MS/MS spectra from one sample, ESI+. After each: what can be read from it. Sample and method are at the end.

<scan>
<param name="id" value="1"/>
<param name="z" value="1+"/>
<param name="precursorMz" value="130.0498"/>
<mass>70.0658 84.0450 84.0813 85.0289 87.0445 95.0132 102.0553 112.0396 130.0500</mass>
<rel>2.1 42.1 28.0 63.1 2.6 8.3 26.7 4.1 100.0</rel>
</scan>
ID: Composition C5H8NO3+; not identified further. tR 74 s.

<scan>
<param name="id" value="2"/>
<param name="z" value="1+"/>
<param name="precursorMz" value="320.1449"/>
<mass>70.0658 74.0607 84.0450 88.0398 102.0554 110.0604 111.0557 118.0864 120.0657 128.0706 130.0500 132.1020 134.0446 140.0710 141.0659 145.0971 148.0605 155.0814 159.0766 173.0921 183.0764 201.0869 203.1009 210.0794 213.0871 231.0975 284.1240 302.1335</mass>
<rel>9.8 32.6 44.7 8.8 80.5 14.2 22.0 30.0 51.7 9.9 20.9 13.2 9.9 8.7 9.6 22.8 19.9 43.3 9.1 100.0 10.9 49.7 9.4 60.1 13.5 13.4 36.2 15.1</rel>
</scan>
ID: C12H22N3O7+; most likely C12H21N3O7 as [M+H]+. No structure assigned. tR 74 s.
Structure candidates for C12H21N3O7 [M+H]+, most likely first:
  Glu-Ala-Thr, CC(NC(=O)C(N)CCC(=O)O)C(=O)NC(C(=O)O)C(C)O 0.19
  Ala-Glu-Thr, CC(N)C(=O)NC(CCC(=O)O)C(=O)NC(C(=O)O)C(C)O 0.04
  none of these 0.77

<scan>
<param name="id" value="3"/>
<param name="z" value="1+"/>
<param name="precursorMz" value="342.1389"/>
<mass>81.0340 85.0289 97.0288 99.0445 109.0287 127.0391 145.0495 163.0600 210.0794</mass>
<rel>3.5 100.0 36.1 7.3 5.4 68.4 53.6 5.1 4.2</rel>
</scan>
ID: C12H24NO10+; most likely C12H20O10 as [M+NH4]+. No structure assigned. tR 73 s.
Structure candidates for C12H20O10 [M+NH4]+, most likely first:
  bis-fructose 2',1:2,1'-dianhydride, OCC1OC2(COC3(CO2)OC(CO)C(O)C3O)C(O)C1O 0.11
  OCC1OC(O)C(O)C(O)C1OC1OC2COC(C2O)C1O 0.10
  OCC1OC2OCC3(OCC(O)C(O)C3O)OC2C(O)C1O 0.10
  OCC1OC2OC3C(OC(CO)C(O)C3O)OC2C(O)C1O 0.10
  OCC1OC2OCC3(OC(CO)C(O)C3O)OC2C(O)C1O 0.09
  none of these 0.50

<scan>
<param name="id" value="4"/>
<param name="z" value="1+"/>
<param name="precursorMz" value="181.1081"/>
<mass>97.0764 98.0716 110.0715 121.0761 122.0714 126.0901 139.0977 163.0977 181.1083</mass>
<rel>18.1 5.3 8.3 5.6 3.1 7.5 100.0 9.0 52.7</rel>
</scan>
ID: Composition C8H13N4O+; not identified further. tR 75 s.

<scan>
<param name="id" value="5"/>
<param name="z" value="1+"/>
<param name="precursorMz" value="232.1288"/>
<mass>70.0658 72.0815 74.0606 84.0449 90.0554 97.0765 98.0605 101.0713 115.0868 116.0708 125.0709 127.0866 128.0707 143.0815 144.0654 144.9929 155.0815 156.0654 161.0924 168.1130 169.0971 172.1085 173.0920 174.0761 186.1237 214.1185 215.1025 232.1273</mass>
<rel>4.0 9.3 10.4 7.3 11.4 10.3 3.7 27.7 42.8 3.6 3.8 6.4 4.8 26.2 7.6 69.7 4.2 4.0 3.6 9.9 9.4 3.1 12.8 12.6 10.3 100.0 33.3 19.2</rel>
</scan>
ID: C9H18N3O4+; most likely C9H17N3O4 as [M+H]+. No structure assigned. tR 74 s.

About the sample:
Source: Streptomyces sp. 11-1-2
Acquired on: Q Exactive
This injection: genotype: wild type; material: agar culture ethyl acetate extract; medium: yeast extract-malt extract-starch agar; time: 14 days; strain: 11-1-2
Study: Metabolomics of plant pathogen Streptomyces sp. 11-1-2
Keywords: Streptomyces, Phytotoxin, Plant pathogen, metabolomics
Repository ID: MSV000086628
